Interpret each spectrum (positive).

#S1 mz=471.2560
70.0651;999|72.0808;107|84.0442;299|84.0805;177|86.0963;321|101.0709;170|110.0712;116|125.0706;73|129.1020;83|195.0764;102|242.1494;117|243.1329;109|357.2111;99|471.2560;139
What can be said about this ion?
Likely formula C20H34N6O7 ([M+H]+, ion C20H35N6O7+). RT 3.7 min.
Peaks:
- 471.2560 C20H35N6O7+ precursor
- 243.1329 C11H19N2O4+
- 242.1494 C11H20N3O3+
- 195.0764 C9H11N2O3+
- 129.1020 C6H13N2O+
- 125.0706 C6H9N2O+
- 110.0712 C5H8N3+
- 101.0709 C4H9N2O+
- 86.0963 C5H12N+
- 84.0805 C5H10N+
- 84.0442 C4H6NO+
- 72.0808 C4H10N+
- 70.0651 C4H8N+
Structure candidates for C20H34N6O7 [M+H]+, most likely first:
- CC(C)CC(NC(=O)C(CCC(N)=O)NC(=O)C1CCCN1C(=O)C(N)CC(N)=O)C(=O)O (in silico) 9%
- CCC(C)C(NC(=O)C(CCC(N)=O)NC(=O)C1CCCN1C(=O)C(N)CC(N)=O)C(=O)O (in silico) 4%
- other 87%

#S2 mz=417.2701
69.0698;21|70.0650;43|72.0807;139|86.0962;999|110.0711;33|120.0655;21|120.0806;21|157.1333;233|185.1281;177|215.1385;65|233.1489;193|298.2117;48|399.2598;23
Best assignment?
Likely formula C19H36N4O6 ([M+H]+, ion C19H37N4O6+). RT 3.9 min.
Peaks:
- 298.2117 C15H28N3O3+
- 233.1489 C10H21N2O4+
- 215.1385 C10H19N2O3+
- 185.1281 C9H17N2O2+
- 157.1333 C8H17N2O+
- 86.0962 C5H12N+
- 72.0807 C4H10N+
- 70.0650 C4H8N+

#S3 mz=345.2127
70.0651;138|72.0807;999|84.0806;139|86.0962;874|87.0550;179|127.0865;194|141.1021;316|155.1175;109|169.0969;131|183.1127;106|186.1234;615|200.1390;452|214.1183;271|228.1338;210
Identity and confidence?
Likely formula C15H28N4O5 ([M+H]+, ion C15H29N4O5+). RT 3.8 min.
Peaks:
- 228.1338 C10H18N3O3+
- 214.1183 C9H16N3O3+
- 200.1390 C9H18N3O2+
- 186.1234 C8H16N3O2+
- 183.1127 C9H15N2O2+
- 169.0969 C8H13N2O2+
- 155.1175 C8H15N2O+
- 141.1021 C7H13N2O+
- 127.0865 C6H11N2O+
- 87.0550 C3H7N2O+
- 86.0962 C5H12N+
- 84.0806 C5H10N+
- 72.0807 C4H10N+
- 70.0651 C4H8N+
Structure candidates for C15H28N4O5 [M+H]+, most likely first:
- Asn-Val-Ile, CCC(C)C(NC(=O)C(NC(=O)C(N)CC(N)=O)C(C)C)C(=O)O 11%
- Asn-Val-Leu, CC(C)CC(NC(=O)C(NC(=O)C(N)CC(N)=O)C(C)C)C(=O)O 5%
- other 84%

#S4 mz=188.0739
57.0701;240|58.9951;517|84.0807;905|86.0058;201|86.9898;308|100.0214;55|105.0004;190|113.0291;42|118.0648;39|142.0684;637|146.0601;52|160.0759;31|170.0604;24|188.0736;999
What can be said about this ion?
Likely formula C8H13NO2S ([M+H]+, ion C8H14NO2S+). RT 4.0 min.
Peaks:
- 188.0736 C8H14NO2S+ precursor
- 142.0684 C7H12NS+ loss of CH2O2
- 118.0648 C8H8N+ loss of H6O2S
- 105.0004 C3H5O2S+ loss of C5H9N
- 100.0214 C4H6NS+ loss of C4H8O2
- 86.9898 C3H3OS+
- 86.0058 C3H4NS+
- 84.0807 C5H10N+
- 58.9951 C2H3S+
- 57.0701 C4H9+
Structure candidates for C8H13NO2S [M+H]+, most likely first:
- 2-butan-2-yl-4,5-dihydro-1,3-thiazole-4-carboxylic acid, CCC(C)C1=NC(C(=O)O)CS1 34%
- CCCCC1=NC(C(=O)O)CS1 (in silico) 11%
- other 55%

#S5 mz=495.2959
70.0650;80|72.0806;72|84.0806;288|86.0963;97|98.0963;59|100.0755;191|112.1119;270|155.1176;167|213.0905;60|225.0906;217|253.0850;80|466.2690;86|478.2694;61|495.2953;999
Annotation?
Likely formula C28H38N4O4 ([M+H]+, ion C28H39N4O4+). RT 4.1 min.
Peaks:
- 495.2953 C28H39N4O4+ precursor
- 478.2694 C28H36N3O4+ loss of NH3
- 466.2690 C27H36N3O4+ loss of CH3N
- 253.0850 C16H13O3+
- 225.0906 C15H13O2+
- 213.0905 C14H13O2+
- 155.1176 C8H15N2O+
- 112.1119 C7H14N+
- 100.0755 C5H10NO+
- 98.0963 C6H12N+
- 86.0963 C5H12N+
- 84.0806 C5H10N+
- 72.0806 C4H10N+
- 70.0650 C4H8N+
Structure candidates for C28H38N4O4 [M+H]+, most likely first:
- O=C1CC2NCCCNCCCCN(CCCN1)C(=O)CCc1ccc(O)c(c1)Oc1ccc2cc1 (in silico) 17%
- O=C1CC2NCCCNCCCCN(CCCN1)C(=O)C(Cc1ccc(O)cc1)c1cc2ccc1O (in silico) 3%
- other 80%

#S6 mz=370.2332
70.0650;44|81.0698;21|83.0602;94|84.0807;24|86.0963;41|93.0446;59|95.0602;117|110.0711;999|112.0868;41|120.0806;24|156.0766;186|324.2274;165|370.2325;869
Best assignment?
Best ion formula, uncertain: C18H32N3O5+. RT 3.9 min.
Peaks:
- 370.2325 C18H32N3O5+ precursor
- 324.2274 C17H30N3O3+ loss of CH2O2
- 156.0766 C6H10N3O2+
- 112.0868 C5H10N3+
- 110.0711 C5H8N3+
- 95.0602 C5H7N2+
- 93.0446 C5H5N2+
- 86.0963 C5H12N+
- 83.0602 C4H7N2+
- 70.0650 C4H8N+

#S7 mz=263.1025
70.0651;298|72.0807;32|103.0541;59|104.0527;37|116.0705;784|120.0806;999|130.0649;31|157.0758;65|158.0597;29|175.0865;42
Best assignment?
Likely formula C13H14N2O4 ([M+H]+, ion C13H15N2O4+). RT 3.8 min.
Peaks:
- 175.0865 C10H11N2O+ loss of C3H4O3
- 157.0758 C10H9N2+
- 120.0806 C8H10N+
- 116.0705 C5H10NO2+
- 103.0541 C8H7+
- 70.0651 C4H8N+
Structure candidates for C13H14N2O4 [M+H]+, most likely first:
- CC(=O)N1C(C(=O)O)CC2(O)c3ccccc3NC12 16%
- other 84%

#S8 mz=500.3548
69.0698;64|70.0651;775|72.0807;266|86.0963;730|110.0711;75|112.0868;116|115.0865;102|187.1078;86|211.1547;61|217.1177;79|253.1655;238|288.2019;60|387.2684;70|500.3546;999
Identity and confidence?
Likely formula C23H45N7O5 ([M+H]+, ion C23H46N7O5+). Class: Polypeptides. RT 4.0 min.
Peaks:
- 500.3546 C23H46N7O5+ precursor
- 288.2019 C12H26N5O3+
- 253.1655 C12H21N4O2+
- 217.1177 C9H17N2O4+
- 211.1547 C10H19N4O+
- 187.1078 C8H15N2O3+
- 115.0865 C5H11N2O+
- 112.0868 C5H10N3+
- 110.0711 C5H8N3+
- 86.0963 C5H12N+
- 72.0807 C4H10N+
- 70.0651 C4H8N+
- 69.0698 C5H9+

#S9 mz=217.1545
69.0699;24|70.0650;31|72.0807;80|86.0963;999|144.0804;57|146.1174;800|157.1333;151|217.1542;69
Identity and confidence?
Likely formula C10H20N2O3 ([M+H]+, ion C10H21N2O3+). Class: Carboxylic acids and derivatives. RT 3.9 min.
Peaks:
- 217.1542 C10H21N2O3+ precursor
- 157.1333 C8H17N2O+ loss of C2H4O2
- 146.1174 C7H16NO2+ loss of C3H5NO
- 86.0963 C5H12N+
- 72.0807 C4H10N+

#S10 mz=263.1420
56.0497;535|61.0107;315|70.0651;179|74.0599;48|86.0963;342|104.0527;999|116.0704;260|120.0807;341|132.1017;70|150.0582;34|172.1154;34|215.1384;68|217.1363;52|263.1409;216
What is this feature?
Likely formula C11H22N2O3S ([M+H]+, ion C11H23N2O3S+). Class: Carboxylic acids and derivatives. RT 3.6 min.
Peaks:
- 263.1409 C11H23N2O3S+ precursor
- 217.1363 C10H21N2OS+ loss of CH2O2
- 215.1384 C10H19N2O3+ loss of CH4S
- 132.1017 C6H14NO2+
- 120.0807 C8H10N+
- 116.0704 C5H10NO2+
- 104.0527 C4H10NS+
- 86.0963 C5H12N+
- 74.0599 C3H8NO+
- 70.0651 C4H8N+
- 61.0107 C2H5S+
- 56.0497 C3H6N+
Structure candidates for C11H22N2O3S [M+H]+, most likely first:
- methionylisoleucine, CCC(C)C(NC(=O)C(N)CCSC)C(=O)O 30%
- Met-Leu, CSCCC(N)C(=O)NC(CC(C)C)C(=O)O 17%
- other 53%

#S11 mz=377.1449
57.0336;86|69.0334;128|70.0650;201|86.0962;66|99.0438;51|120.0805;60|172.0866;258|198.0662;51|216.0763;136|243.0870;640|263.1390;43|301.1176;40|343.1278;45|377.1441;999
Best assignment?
Tentative: Riboflavin (C17H20N4O6, [M+H]+), O=c1nc2n(CC(O)C(O)C(O)CO)c3cc(C)c(C)cc3nc-2c(=O)[nH]1, or a close isomer. RT 3.8 min.
Peaks:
- 377.1441 C17H21N4O6+ precursor
- 243.0870 C12H11N4O2+
- 216.0763 C11H10N3O2+
- 198.0662 C11H8N3O+
- 172.0866 C10H10N3+
- 99.0438 C5H7O2+
- 69.0334 C4H5O+
- 57.0336 C3H5O+

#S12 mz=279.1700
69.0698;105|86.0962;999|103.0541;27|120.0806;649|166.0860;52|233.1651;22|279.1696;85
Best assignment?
Neutral formula C15H22N2O3 ([M+H]+); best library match H-Leu-Phe-OH, SMILES CC(C)CC(N)C(=O)NC(Cc1ccccc1)C(=O)O. Stereochemistry is not determined. RT 4.0 min.
Peaks:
- 279.1696 C15H23N2O3+ precursor
- 166.0860 C9H12NO2+
- 120.0806 C8H10N+
- 86.0962 C5H12N+
- 69.0698 C5H9+

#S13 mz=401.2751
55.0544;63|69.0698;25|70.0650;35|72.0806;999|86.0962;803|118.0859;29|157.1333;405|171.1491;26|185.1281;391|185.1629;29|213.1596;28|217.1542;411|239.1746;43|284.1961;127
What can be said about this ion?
Likely formula C19H36N4O5 ([M+H]+, ion C19H37N4O5+). RT 4.1 min.
Peaks:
- 284.1961 C14H26N3O3+
- 239.1746 C13H23N2O2+
- 217.1542 C10H21N2O3+
- 185.1281 C9H17N2O2+
- 157.1333 C8H17N2O+
- 86.0962 C5H12N+
- 72.0806 C4H10N+
- 55.0544 C4H7+
Structure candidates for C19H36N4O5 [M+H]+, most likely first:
- CCC(C)C(NC(=O)C(C)N)C(=O)NC(C(=O)NC(C(=O)O)C(C)C)C(C)C 29%
- CC(C)CC(NC(=O)C(C)N)C(=O)NC(C(=O)NC(C(=O)O)C(C)C)C(C)C (in silico) 3%
- other 68%

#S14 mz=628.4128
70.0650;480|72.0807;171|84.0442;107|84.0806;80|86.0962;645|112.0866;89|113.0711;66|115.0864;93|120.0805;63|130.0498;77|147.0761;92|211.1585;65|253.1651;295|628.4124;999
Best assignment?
Likely formula C28H53N9O7 ([M+H]+, ion C28H54N9O7+). Class: Polypeptides. RT 3.8 min.
Peaks:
- 628.4124 C28H54N9O7+ precursor
- 147.0761 C5H11N2O3+
- 130.0498 C5H8NO3+
- 120.0805 C8H10N+
- 115.0864 C5H11N2O+
- 113.0711 C5H9N2O+
- 112.0866 C5H10N3+
- 86.0962 C5H12N+
- 84.0806 C5H10N+
- 84.0442 C4H6NO+
- 72.0807 C4H10N+
- 70.0650 C4H8N+
Structure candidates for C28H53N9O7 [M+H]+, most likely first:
- CCC(C)C(N)C(=O)NC(CCCNC(=N)N)C(=O)NC(C(=O)NC(C(=O)NC(CCC(N)=O)C(=O)O)C(C)CC)C(C)C (in silico) 9%
- CCC(C)C(NC(=O)C(NC(=O)C(CCCN=C(N)N)NC(=O)C(N)CC(C)C)C(C)C)C(=O)NC(CCC(N)=O)C(=O)O 4%
- other 87%

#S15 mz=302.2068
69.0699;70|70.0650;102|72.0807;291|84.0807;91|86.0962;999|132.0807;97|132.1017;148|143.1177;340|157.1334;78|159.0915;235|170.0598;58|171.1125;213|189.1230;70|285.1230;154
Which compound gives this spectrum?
Likely formula C14H27N3O4 ([M+H]+, ion C14H28N3O4+). RT 4.1 min.
Peaks:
- 189.1230 C8H17N2O3+
- 171.1125 C8H15N2O2+
- 159.0915 C10H11N2+
- 157.1334 C8H17N2O+
- 143.1177 C7H15N2O+
- 132.1017 C6H14NO2+
- 132.0807 C9H10N+
- 86.0962 C5H12N+
- 84.0807 C5H10N+
- 72.0807 C4H10N+
- 70.0650 C4H8N+
- 69.0699 C5H9+
Structure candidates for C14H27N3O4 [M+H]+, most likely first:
- CC(C)CC(N)C(=O)NCC(=O)NC(CC(C)C)C(=O)O 13%
- Leu-Gly-Ile, CCC(C)C(NC(=O)CNC(=O)C(N)CC(C)C)C(=O)O 8%
- Ile-Gly-Leu, CCC(C)C(N)C(=O)NCC(=O)NC(CC(C)C)C(=O)O 7%
- Ile-Gly-Ile, CCC(C)C(N)C(=O)NCC(=O)NC(C(=O)O)C(C)CC 5%
- other 67%

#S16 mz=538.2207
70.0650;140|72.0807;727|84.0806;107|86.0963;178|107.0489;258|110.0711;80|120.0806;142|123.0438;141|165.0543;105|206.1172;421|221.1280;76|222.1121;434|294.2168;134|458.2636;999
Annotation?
Likely formula C25H35N3O8S ([M+H]+, ion C25H36N3O8S+). RT 3.9 min.
Peaks:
- 458.2636 C25H36N3O5+ loss of SO3
- 294.2168 C16H28N3O2+
- 222.1121 C12H16NO3+
- 221.1280 C12H17N2O2+
- 206.1172 C12H16NO2+
- 165.0543 C9H9O3+
- 123.0438 C7H7O2+
- 120.0806 C8H10N+
- 110.0711 C5H8N3+
- 107.0489 C7H7O+
- 86.0963 C5H12N+
- 84.0806 C5H10N+
- 72.0807 C4H10N+
- 70.0650 C4H8N+

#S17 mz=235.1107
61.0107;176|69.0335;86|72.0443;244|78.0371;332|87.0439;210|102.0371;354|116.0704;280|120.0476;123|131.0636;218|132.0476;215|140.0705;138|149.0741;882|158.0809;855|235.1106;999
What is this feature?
Ion formula C9H19N2O3S+; adduct and structure open. RT 3.9 min.
Peaks:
- 235.1106 C9H19N2O3S+ precursor
- 158.0809 C7H12NO3+ loss of C2H7NS
- 149.0741 C5H13N2OS+ loss of C4H6O2
- 140.0705 C7H10NO2+ loss of C2H9NOS
- 132.0476 C5H10NOS+
- 131.0636 C5H11N2S+
- 120.0476 C4H10NOS+
- 116.0704 C5H10NO2+
- 102.0371 C4H8NS+
- 87.0439 C4H7O2+
- 78.0371 C2H8NS+
- 72.0443 C3H6NO+
- 69.0335 C4H5O+
- 61.0107 C2H5S+

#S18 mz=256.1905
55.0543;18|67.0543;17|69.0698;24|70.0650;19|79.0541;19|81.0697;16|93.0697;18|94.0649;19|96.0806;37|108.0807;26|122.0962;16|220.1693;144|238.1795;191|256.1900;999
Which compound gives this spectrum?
Ion formula C14H26NO3+; adduct and structure open. RT 3.7 min.
Peaks:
- 256.1900 C14H26NO3+ precursor
- 238.1795 C14H24NO2+ loss of H2O
- 220.1693 C14H22NO+ loss of 2 H2O
- 122.0962 C8H12N+
- 108.0807 C7H10N+
- 96.0806 C6H10N+
- 94.0649 C6H8N+
- 93.0697 C7H9+
- 81.0697 C6H9+
- 79.0541 C6H7+
- 70.0650 C4H8N+
- 69.0698 C5H9+
- 67.0543 C5H7+
- 55.0543 C4H7+

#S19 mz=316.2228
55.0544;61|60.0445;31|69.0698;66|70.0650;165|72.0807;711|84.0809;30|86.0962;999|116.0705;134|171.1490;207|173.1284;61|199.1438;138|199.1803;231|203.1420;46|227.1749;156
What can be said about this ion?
Likely formula C15H29N3O4 ([M+H]+, ion C15H30N3O4+). RT 3.7 min.
Peaks:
- 227.1749 C12H23N2O2+ loss of C3H7NO2
- 203.1420 C14H19O+
- 199.1803 C11H23N2O+
- 199.1438 C10H19N2O2+
- 173.1284 C8H17N2O2+
- 171.1490 C9H19N2O+
- 116.0705 C5H10NO2+
- 86.0962 C5H12N+
- 72.0807 C4H10N+
- 70.0650 C4H8N+
- 69.0698 C5H9+
- 55.0544 C4H7+

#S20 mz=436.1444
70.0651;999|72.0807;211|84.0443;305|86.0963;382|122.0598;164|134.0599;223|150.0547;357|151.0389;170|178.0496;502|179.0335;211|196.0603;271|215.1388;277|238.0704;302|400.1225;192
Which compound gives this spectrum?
Ion formula C17H26NO12+; adduct and structure open. RT 3.7 min.
Peaks:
- 400.1225 C17H22NO10+ loss of 2 H2O
- 238.0704 C11H12NO5+
- 196.0603 C9H10NO4+
- 179.0335 C9H7O4+
- 178.0496 C9H8NO3+
- 151.0389 C8H7O3+
- 150.0547 C8H8NO2+
- 134.0599 C8H8NO+
- 122.0598 C7H8NO+
- 86.0963 C5H12N+
- 84.0443 C4H6NO+
- 72.0807 C4H10N+
- 70.0651 C4H8N+

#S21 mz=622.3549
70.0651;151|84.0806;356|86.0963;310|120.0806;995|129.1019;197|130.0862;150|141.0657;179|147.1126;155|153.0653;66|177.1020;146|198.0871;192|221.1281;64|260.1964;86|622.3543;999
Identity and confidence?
Likely formula C29H47N7O8 ([M+H]+, ion C29H48N7O8+). RT 3.7 min.
Peaks:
- 622.3543 C29H48N7O8+ precursor
- 260.1964 C12H26N3O3+
- 221.1281 C12H17N2O2+
- 198.0871 C8H12N3O3+
- 177.1020 C10H13N2O+
- 153.0653 C7H9N2O2+
- 147.1126 C6H15N2O2+
- 141.0657 C6H9N2O2+
- 130.0862 C6H12NO2+
- 129.1019 C6H13N2O+
- 120.0806 C8H10N+
- 86.0963 C5H12N+
- 84.0806 C5H10N+
- 70.0651 C4H8N+
Structure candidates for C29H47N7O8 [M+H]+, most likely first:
- CC(C)CC(NC(=O)C(Cc1ccccc1)NC(=O)CNC(=O)C(CO)NC(=O)C(C)N)C(=O)NC(CCCCN)C(=O)O (in silico) 11%
- other 89%

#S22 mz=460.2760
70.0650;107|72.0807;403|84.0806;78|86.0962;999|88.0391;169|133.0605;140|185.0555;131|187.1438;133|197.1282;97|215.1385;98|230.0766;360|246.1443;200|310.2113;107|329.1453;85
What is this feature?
Likely formula C20H37N5O7 ([M+H]+, ion C20H38N5O7+). RT 3.8 min.
Peaks:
- 329.1453 C13H21N4O6+
- 310.2113 C16H28N3O3+
- 246.1443 C10H20N3O4+
- 230.0766 C8H12N3O5+
- 215.1385 C10H19N2O3+
- 197.1282 C10H17N2O2+
- 187.1438 C9H19N2O2+
- 185.0555 C7H9N2O4+
- 133.0605 C4H9N2O3+
- 88.0391 C3H6NO2+
- 86.0962 C5H12N+
- 84.0806 C5H10N+
- 72.0807 C4H10N+
- 70.0650 C4H8N+
Structure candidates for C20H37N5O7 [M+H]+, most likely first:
- CC(C)CC(N)C(=O)NC(C(=O)NC(CC(C)C)C(=O)NC(CC(N)=O)C(=O)O)C(C)O (in silico) 11%
- other 89%

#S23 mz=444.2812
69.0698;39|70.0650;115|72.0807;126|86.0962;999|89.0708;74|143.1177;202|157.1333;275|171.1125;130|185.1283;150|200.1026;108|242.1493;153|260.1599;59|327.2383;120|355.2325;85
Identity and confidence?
Best ion formula, uncertain: C20H38N5O6+. RT 4.0 min.
Peaks:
- 355.2325 C17H31N4O4+ loss of C3H7NO2
- 327.2383 C16H31N4O3+
- 260.1599 C11H22N3O4+
- 242.1493 C11H20N3O3+
- 200.1026 C8H14N3O3+
- 185.1283 C9H17N2O2+
- 171.1125 C8H15N2O2+
- 157.1333 C8H17N2O+
- 143.1177 C7H15N2O+
- 89.0708 C3H9N2O+
- 86.0962 C5H12N+
- 72.0807 C4H10N+
- 70.0650 C4H8N+

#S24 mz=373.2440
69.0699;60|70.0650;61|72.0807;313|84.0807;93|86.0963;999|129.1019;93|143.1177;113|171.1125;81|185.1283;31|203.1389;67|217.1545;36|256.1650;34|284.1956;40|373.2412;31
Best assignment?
Likely formula C17H32N4O5 ([M+H]+, ion C17H33N4O5+). RT 3.9 min.
Peaks:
- 373.2412 C17H33N4O5+ precursor
- 284.1956 C14H26N3O3+ loss of C3H7NO2
- 203.1389 C9H19N2O3+
- 171.1125 C8H15N2O2+
- 143.1177 C7H15N2O+
- 129.1019 C6H13N2O+
- 86.0963 C5H12N+
- 84.0807 C5H10N+
- 72.0807 C4H10N+
- 70.0650 C4H8N+
- 69.0699 C5H9+
Structure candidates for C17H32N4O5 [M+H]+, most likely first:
- CCC(C)C(NC(=O)C(C)NC(=O)C(N)C(C)C)C(=O)NC(C)C(=O)O 10%
- CCC(C)C(NC(=O)C(NC(=O)C(C)N)C(C)C)C(=O)NC(C)C(=O)O 6%
- CCC(C)C(NC(=O)CN)C(=O)NC(CC(C)C)C(=O)NC(C)C(=O)O 5%
- other 79%

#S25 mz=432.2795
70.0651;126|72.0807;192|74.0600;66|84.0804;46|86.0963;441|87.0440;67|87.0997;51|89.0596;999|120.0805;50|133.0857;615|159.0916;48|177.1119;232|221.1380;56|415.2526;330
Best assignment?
Ion formula C18H42NO10+; adduct and structure open. RT 4.1 min.
Peaks:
- 415.2526 C18H39O10+ loss of NH3
- 221.1380 C10H21O5+
- 177.1119 C8H17O4+
- 133.0857 C6H13O3+
- 89.0596 C4H9O2+
- 87.0440 C4H7O2+

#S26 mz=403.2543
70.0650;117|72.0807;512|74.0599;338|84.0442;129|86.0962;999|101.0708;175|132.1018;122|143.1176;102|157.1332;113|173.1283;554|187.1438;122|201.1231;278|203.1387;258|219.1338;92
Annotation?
Likely formula C18H34N4O6 ([M+H]+, ion C18H35N4O6+). RT 4.0 min.
Peaks:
- 219.1338 C9H19N2O4+
- 203.1387 C9H19N2O3+
- 201.1231 C9H17N2O3+
- 187.1438 C9H19N2O2+
- 173.1283 C8H17N2O2+
- 157.1332 C8H17N2O+
- 143.1176 C7H15N2O+
- 132.1018 C6H14NO2+
- 101.0708 C4H9N2O+
- 86.0962 C5H12N+
- 84.0442 C4H6NO+
- 74.0599 C3H8NO+
- 72.0807 C4H10N+
- 70.0650 C4H8N+

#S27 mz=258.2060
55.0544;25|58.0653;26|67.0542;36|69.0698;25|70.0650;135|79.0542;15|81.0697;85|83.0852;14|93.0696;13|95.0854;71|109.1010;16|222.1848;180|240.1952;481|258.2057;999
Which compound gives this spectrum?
Likely formula C14H27NO3 ([M+H]+, ion C14H28NO3+). RT 4.0 min.
Peaks:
- 258.2057 C14H28NO3+ precursor
- 240.1952 C14H26NO2+ loss of H2O
- 222.1848 C14H24NO+ loss of 2 H2O
- 95.0854 C7H11+
- 81.0697 C6H9+
- 70.0650 C4H8N+
- 69.0698 C5H9+
- 67.0542 C5H7+
- 58.0653 C3H8N+
- 55.0544 C4H7+
Structure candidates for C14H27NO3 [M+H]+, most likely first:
- CC1NC(CCCCCCCC(=O)O)CCC1O 46%
- other 54%

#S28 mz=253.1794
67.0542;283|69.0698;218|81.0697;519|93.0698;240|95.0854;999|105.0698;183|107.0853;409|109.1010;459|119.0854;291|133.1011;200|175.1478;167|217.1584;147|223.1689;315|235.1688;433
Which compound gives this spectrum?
Likely formula C15H24O3 ([M+H]+, ion C15H25O3+). RT 4.1 min.
Peaks:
- 235.1688 C15H23O2+ loss of H2O
- 223.1689 C14H23O2+ loss of CH2O
- 217.1584 C15H21O+ loss of 2 H2O
- 175.1478 C13H19+ loss of C2H6O3
- 133.1011 C10H13+
- 119.0854 C9H11+
- 109.1010 C8H13+
- 107.0853 C8H11+
- 105.0698 C8H9+
- 95.0854 C7H11+
- 93.0698 C7H9+
- 81.0697 C6H9+
- 69.0698 C5H9+
- 67.0542 C5H7+

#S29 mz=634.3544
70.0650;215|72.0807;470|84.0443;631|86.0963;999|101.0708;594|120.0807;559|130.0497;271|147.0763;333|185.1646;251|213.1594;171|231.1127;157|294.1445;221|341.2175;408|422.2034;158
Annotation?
Likely formula C30H47N7O8 ([M+H]+, ion C30H48N7O8+). RT 3.9 min.
Peaks:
- 422.2034 C19H28N5O6+
- 294.1445 C14H20N3O4+
- 231.1127 C13H15N2O2+
- 213.1594 C11H21N2O2+
- 185.1646 C10H21N2O+
- 147.0763 C5H11N2O3+
- 130.0497 C5H8NO3+
- 120.0807 C8H10N+
- 101.0708 C4H9N2O+
- 86.0963 C5H12N+
- 84.0443 C4H6NO+
- 72.0807 C4H10N+
- 70.0650 C4H8N+
Structure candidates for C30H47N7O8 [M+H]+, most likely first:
- CCC(C)C(N)C(=O)NC(C(=O)NC(CCC(N)=O)C(=O)NC(Cc1ccccc1)C(=O)NC(CCC(N)=O)C(=O)O)C(C)C (in silico) 21%
- other 79%

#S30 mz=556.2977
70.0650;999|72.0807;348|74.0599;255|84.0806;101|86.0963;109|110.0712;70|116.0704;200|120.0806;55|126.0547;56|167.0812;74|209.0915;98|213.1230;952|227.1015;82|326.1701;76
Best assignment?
Likely formula C25H41N5O9 ([M+H]+, ion C25H42N5O9+). RT 3.9 min.
Peaks:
- 326.1701 C15H24N3O5+
- 227.1015 C10H15N2O4+
- 213.1230 C10H17N2O3+
- 209.0915 C10H13N2O3+
- 167.0812 C8H11N2O2+
- 126.0547 C6H8NO2+
- 120.0806 C8H10N+
- 116.0704 C5H10NO2+
- 110.0712 C5H8N3+
- 86.0963 C5H12N+
- 84.0806 C5H10N+
- 74.0599 C3H8NO+
- 72.0807 C4H10N+
- 70.0650 C4H8N+
Structure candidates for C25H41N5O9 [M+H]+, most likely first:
- CC(=O)NC(C(=O)NC(C(=O)NC(C(=O)N1CCCC1C(=O)N1CCCC1C(=O)O)C(C)C)C(C)O)C(C)O (in silico) 20%
- other 80%

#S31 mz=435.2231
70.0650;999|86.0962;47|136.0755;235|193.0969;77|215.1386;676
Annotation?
Likely formula C21H30N4O6 ([M+H]+, ion C21H31N4O6+). RT 3.7 min.
Peaks:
- 215.1386 C10H19N2O3+
- 193.0969 C10H13N2O2+
- 136.0755 C8H10NO+
- 86.0962 C5H12N+
- 70.0650 C4H8N+
Structure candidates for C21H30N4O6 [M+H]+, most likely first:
- CC(C)C(NC(=O)C1CCCN1C(=O)C(Cc1ccc(O)cc1)NC(=O)CN)C(=O)O (in silico) 21%
- other 79%

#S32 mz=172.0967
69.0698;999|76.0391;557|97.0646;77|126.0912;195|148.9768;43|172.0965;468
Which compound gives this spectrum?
Ion formula C8H14NO3+; adduct and structure open. RT 4.0 min.
Peaks:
- 172.0965 C8H14NO3+ precursor
- 126.0912 C7H12NO+ loss of CH2O2
- 97.0646 C6H9O+ loss of C2H5NO2
- 76.0391 C2H6NO2+ loss of C6H8O
- 69.0698 C5H9+

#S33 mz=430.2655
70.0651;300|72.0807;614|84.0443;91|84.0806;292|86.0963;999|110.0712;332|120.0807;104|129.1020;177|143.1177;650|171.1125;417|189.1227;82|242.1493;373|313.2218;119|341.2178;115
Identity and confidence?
Likely formula C19H35N5O6 ([M+H]+, ion C19H36N5O6+). RT 3.9 min.
Peaks:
- 341.2178 C16H29N4O4+ loss of C3H7NO2
- 242.1493 C11H20N3O3+
- 189.1227 C8H17N2O3+
- 171.1125 C8H15N2O2+
- 143.1177 C7H15N2O+
- 129.1020 C6H13N2O+
- 120.0807 C8H10N+
- 110.0712 C5H8N3+
- 86.0963 C5H12N+
- 84.0806 C5H10N+
- 84.0443 C4H6NO+
- 72.0807 C4H10N+
- 70.0651 C4H8N+

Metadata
Source: Mus musculus
Mass spectrometer: Q Exactive
Preparation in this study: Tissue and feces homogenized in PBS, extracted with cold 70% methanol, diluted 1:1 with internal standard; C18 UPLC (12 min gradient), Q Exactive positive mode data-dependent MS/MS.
Material: feces
Genotype: heterozygous Baat knockout
Extract: 70% methanol
Study: BAAT knockout mouse metabolome
Tags: Mouse, bile acid, BAAT
